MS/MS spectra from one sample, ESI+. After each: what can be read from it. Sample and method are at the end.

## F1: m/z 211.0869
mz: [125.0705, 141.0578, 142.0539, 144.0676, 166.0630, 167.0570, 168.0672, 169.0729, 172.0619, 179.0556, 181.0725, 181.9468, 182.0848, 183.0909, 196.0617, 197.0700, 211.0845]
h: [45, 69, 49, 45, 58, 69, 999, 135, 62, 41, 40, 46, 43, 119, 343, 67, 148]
ann: [null, null, null, null, null, null, null, null, null, null, null, null, null, "C12H11N2+ (loss of CO)", null, "C12H9N2O+ (loss of CH2)", "C13H11N2O+ (precursor)"]
Call: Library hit: Pyocyanin; C13H10N2O; [M+H]+; Cn1c2cccc(=O)c-2nc2ccccc21. The spectrum does not separate it from 2-Methoxyphenazine (COc1ccc2nc3ccccc3nc2c1). (Organoheterocyclic compounds > Diazanaphthalenes). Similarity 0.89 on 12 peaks. RT 48 s.

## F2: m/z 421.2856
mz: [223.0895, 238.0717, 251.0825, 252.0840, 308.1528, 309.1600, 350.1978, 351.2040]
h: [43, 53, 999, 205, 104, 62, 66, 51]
ann: [null, null, "C15H11N2O2+ (loss of C12H26)", null, null, "C19H21N2O2+ (loss of C8H16)", null, "C22H27N2O2+ (loss of C5H10)"]
Call: Ion C27H37N2O2+, likely [M+H]+ of C27H36N2O2; structure open. Likely class: Anthracenes. RT 620 s.
Chance of each structure for C27H36N2O2 [M+H]+: CCCCCCCCNc1ccc(NCCCCC)c2c1C(=O)c1ccccc1C2=O (in silico): 0.12; 1-(2-ethylhexylamino)-4-(pentylamino)anthracene-9,10-dione, CCCCCNc1ccc(NCC(CC)CCCC)c2c1C(=O)c1ccccc1C2=O: 0.09; something else: 0.79

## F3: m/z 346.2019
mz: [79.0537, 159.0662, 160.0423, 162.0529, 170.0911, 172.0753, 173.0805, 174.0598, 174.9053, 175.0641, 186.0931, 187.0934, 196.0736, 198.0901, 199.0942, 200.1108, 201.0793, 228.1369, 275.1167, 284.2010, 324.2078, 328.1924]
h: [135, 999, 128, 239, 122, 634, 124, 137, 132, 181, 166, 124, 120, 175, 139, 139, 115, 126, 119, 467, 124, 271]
ann: ["C6H7+", null, null, null, null, "C11H10NO+ (loss of C9H18O3)", null, null, null, null, null, null, null, "C13H12NO+ (loss of C7H16O3)", "C10H15O4+ (loss of C10H13N)", null, null, "C15H18NO+ (loss of C5H10O3)", null, "C19H26NO+ (loss of CH2O3)", null, "C20H26NO3+ (loss of H2O)"]
Call: The ion is C20H28NO4+. RT 312 s.

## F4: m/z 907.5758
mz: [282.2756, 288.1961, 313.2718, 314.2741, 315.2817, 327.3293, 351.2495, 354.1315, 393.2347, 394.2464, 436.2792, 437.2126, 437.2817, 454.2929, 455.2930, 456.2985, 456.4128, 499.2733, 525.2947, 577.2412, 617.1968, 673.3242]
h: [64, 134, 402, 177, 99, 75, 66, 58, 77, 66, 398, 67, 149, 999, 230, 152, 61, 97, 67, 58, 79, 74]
ann: [null, "C18H26NO2+", "C19H37O3+", null, null, null, null, null, null, null, "C21H43NO6P+", null, null, null, null, null, null, null, null, null, null, null]
Call: The ion is C42H89N2O14P2+. Likely class: Glycerophospholipids. RT 403 s.

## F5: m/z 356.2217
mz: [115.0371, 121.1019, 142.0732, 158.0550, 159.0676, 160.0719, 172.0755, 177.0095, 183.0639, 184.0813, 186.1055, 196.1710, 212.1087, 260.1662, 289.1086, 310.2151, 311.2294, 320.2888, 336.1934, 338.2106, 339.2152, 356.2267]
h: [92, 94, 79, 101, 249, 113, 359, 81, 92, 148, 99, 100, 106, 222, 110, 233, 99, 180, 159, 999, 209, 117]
ann: [null, "C9H13+", null, null, null, null, "C11H10NO+ (loss of C11H20O2)", null, null, null, null, null, null, null, null, "C21H28NO+ (loss of CH2O2)", null, null, null, "C22H28NO2+ (loss of H2O)", null, null]
Call: The ion is C22H30NO3+. RT 331 s.

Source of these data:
Source given for the study: Homo sapiens
MS platform: maXis
Preparation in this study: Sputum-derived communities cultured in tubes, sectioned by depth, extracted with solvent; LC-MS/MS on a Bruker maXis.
Treatment: untreated
Material: sputum culture section
Data set: 3D WinCF Tubes
